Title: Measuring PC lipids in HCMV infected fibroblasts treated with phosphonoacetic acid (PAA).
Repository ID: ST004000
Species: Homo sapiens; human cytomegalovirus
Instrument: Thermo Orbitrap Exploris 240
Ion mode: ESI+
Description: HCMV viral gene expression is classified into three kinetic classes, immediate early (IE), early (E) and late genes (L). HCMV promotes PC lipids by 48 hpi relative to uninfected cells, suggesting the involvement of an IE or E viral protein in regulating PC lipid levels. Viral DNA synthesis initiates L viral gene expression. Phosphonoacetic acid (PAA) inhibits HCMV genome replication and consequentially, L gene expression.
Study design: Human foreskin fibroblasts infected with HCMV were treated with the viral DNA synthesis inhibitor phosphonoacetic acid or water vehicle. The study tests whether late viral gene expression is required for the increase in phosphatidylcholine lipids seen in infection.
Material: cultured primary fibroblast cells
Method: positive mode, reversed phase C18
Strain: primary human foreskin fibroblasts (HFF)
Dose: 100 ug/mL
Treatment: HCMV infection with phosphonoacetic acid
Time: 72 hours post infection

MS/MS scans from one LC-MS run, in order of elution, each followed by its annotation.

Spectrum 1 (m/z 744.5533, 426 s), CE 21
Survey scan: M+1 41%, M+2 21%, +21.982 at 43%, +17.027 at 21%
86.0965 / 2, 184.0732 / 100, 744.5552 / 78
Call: Ion C41H79NO8P+, likely [M+H]+ of C41H78NO8P; structure open. Class: Glycerophospholipids.
Peak assignments: 184.0732: C5H15NO4P+; 744.5552: precursor

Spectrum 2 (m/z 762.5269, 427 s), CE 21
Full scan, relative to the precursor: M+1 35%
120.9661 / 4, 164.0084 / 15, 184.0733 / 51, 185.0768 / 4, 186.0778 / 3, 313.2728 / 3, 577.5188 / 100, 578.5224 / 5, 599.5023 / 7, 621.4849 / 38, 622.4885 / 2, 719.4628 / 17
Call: Fragments are those of a phosphatidylserine. Mass fits PS 34:1, C40H76NO10P, as [M+H]+. Sum composition; the individual chains are not resolved.
Peak assignments: 577.5188: C37H69O4+; 599.5023: C39H67O4+; 621.4849: C34H70O7P+

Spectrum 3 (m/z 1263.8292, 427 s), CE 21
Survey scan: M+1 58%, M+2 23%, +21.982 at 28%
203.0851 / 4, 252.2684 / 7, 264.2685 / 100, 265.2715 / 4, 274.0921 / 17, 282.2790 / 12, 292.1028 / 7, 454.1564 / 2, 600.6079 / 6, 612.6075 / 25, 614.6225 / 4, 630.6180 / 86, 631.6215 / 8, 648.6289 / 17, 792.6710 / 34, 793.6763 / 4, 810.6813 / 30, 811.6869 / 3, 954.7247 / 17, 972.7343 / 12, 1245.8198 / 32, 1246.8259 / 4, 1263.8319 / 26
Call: Ion C65H119N2O21+, likely [M+H]+ of C65H118N2O21; structure open. Class: Sphingolipids.
Structure candidates for C65H118N2O21 [M+H]+, most likely first: GM3 d18:1/24:1, CCCCCCCCC=CCCCCCCCCCCCCCC(=O)NC(COC1OC(CO)C(OC2OC(CO)C(O)C(OC3(C(=O)O)CC(O)C(NC(C)=O)C(C(O)C(O)CO)O3)C2O)C(O)C1O)C(O)C=CCCCCCCCCCCCCC, p=0.51; something else, p=0.49
Peak assignments: 252.2684: C17H34N+; 264.2685: C18H34N+; 274.0921: C11H16NO7+; 282.2790: C18H36NO+; 292.1028: C11H18NO8+; 792.6710: C48H90NO7+; 810.6813: C48H92NO8+; 954.7247: C54H100NO12+; 972.7343: C54H102NO13+; 1245.8198: C65H117N2O20+; 1263.8319: precursor

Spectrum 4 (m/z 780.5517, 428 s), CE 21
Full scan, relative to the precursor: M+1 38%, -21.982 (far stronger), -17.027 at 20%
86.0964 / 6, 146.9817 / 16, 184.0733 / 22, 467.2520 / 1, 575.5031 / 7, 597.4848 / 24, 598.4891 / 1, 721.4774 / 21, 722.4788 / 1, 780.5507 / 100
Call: Ion formula C42H80NNaO8P+; adduct and structure open. Class: Glycerophospholipids.
Peak assignments: 86.0964: C5H12N+; 146.9817: C2H5NaO4P+; 575.5031: C37H67O4+; 721.4774: C39H71NaO8P+; 780.5507: precursor

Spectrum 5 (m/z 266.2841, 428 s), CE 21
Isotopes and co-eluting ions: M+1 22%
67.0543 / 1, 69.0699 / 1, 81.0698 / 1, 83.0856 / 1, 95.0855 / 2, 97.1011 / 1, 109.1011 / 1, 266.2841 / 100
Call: Ion formula C18H36N+; adduct and structure open.
Peak assignments: 67.0543: C5H7+; 69.0699: C5H9+; 81.0698: C6H9+; 83.0856: C6H11+; 95.0855: C7H11+; 97.1011: C7H13+; 109.1011: C8H13+; 266.2841: precursor

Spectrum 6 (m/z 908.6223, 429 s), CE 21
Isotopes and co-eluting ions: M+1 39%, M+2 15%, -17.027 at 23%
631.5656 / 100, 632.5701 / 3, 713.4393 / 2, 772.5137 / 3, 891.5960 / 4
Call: Fragments are those of a phosphatidylinositol. Mass fits PI 38:2, C47H87O13P, as [M+NH4]+. Sum composition; the individual chains are not resolved.
Peak assignments: 631.5656: C41H75O4+; 891.5960: C47H88O13P+

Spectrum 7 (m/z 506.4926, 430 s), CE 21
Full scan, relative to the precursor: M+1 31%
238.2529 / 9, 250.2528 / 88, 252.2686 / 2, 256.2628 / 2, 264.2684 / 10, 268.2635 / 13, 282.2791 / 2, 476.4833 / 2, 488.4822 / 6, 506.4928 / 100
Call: Ion formula C33H64NO2+; adduct and structure open. Class: Sphingolipids.
Peak assignments: 238.2529: C16H32N+; 250.2528: C17H32N+; 264.2684: C18H34N+; 268.2635: C17H34NO+; 488.4822: C33H62NO+; 506.4928: precursor

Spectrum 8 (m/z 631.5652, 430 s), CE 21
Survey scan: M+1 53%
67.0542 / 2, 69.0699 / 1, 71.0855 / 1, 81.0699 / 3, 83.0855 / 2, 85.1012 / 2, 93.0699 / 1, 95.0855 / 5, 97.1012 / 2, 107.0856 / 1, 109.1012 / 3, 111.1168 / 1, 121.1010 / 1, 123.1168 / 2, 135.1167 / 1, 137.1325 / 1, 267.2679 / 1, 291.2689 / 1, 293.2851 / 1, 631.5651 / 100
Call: Ion formula C41H75O4+; adduct and structure open. Class: Glycerolipids.
Peak assignments: 67.0542: C5H7+; 69.0699: C5H9+; 71.0855: C5H11+; 81.0699: C6H9+; 83.0855: C6H11+; 85.1012: C6H13+; 93.0699: C7H9+; 95.0855: C7H11+; 97.1012: C7H13+; 107.0856: C8H11+; 109.1012: C8H13+; 111.1168: C8H15+; 121.1010: C9H13+; 123.1168: C9H15+; 135.1167: C10H15+; 137.1325: C10H17+; 267.2679: C18H35O+; 291.2689: C20H35O+; 631.5651: precursor

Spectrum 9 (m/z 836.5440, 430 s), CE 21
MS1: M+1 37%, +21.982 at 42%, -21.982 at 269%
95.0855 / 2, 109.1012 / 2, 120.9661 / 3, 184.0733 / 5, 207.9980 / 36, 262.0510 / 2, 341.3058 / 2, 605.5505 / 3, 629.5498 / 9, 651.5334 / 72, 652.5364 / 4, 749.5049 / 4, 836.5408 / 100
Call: phosphatidylserine; PS 40:6; C46H78NO10P; [M+H]+. Only the total of carbons and double bonds is known.
Peak assignments: 629.5498: C41H73O4+; 836.5408: precursor

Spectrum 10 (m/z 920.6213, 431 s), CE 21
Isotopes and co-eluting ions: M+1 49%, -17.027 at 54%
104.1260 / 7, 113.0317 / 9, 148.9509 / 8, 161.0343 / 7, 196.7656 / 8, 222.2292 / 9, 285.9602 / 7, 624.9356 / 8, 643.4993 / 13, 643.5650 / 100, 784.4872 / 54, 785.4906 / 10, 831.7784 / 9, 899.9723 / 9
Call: Fragments are those of a phosphatidylinositol. Mass fits PI 39:3, C48H87O13P, as [M+NH4]+.
Peak assignments: 285.9602: C5H5NO11P+; 643.5650: C42H75O4+

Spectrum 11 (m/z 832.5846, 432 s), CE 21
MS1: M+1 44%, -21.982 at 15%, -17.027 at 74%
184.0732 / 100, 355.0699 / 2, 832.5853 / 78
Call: Ion C48H83NO8P+, likely [M+H]+ of C48H82NO8P; structure open. Class: Glycerophospholipids.
Peak assignments: 184.0732: C5H15NO4P+; 832.5853: precursor

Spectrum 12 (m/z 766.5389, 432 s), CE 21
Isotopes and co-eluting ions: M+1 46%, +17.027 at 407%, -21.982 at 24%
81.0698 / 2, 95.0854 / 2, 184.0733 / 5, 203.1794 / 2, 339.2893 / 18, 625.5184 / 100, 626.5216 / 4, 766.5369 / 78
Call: Ion formula C43H77NO8P+; adduct and structure open. Class: Glycerophospholipids.
Peak assignments: 184.0733: C5H15NO4P+; 339.2893: C21H39O3+; 625.5184: C41H69O4+; 766.5369: precursor

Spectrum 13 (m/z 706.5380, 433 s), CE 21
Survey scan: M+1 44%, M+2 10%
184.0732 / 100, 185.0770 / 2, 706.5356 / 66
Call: Ion C38H77NO8P+, likely [M+H]+ of C38H76NO8P; structure open. Class: Glycerophospholipids.
Peak assignments: 184.0732: C5H15NO4P+; 706.5356: precursor

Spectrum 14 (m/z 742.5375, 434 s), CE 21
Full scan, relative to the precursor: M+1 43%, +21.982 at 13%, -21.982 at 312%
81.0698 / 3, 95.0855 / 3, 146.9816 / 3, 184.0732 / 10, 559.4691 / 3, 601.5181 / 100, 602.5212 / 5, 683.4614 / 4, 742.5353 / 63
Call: Ion formula C41H77NO8P+; adduct and structure open. Class: Glycerophospholipids.
Peak assignments: 184.0732: C5H15NO4P+; 601.5181: C39H69O4+; 742.5353: precursor

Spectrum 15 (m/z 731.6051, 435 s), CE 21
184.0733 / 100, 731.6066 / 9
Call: Ion formula C41H84N2O6P+; adduct and structure open. Class: Sphingolipids.
Peak assignments: 184.0733: C5H15NO4P+; 731.6066: precursor

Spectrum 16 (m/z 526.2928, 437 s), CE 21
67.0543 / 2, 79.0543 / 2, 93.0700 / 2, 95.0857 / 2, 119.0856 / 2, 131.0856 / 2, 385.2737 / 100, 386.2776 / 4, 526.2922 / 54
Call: Level 3: LPE 22:6 | C27H44NO7P | [M+H]+.
Peak assignments: 385.2737: C25H37O3+; 526.2922: precursor

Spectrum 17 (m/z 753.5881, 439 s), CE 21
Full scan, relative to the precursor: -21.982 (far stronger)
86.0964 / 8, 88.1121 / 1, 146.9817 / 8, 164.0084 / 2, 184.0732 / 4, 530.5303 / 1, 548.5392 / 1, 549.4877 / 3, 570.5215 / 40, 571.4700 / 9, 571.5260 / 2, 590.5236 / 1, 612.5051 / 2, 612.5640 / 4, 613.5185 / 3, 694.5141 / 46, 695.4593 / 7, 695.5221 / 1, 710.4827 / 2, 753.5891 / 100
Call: Ion formula C41H83N2NaO6P+; adduct and structure open. Class: Sphingolipids.
Peak assignments: 86.0964: C5H12N+; 146.9817: C2H5NaO4P+; 164.0084: C2H8NNaO4P+; 570.5215: C36H69NNaO2+; 694.5141: C38H74NNaO6P+; 753.5891: precursor

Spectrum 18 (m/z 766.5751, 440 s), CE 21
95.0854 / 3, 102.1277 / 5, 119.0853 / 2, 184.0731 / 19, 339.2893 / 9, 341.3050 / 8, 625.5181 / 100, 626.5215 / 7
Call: Ion formula C44H81NO7P+; adduct and structure open. Class: Glycerophospholipids.
Peak assignments: 102.1277: C6H16N+; 184.0731: C5H15NO4P+; 339.2893: C21H39O3+; 341.3050: C21H41O3+
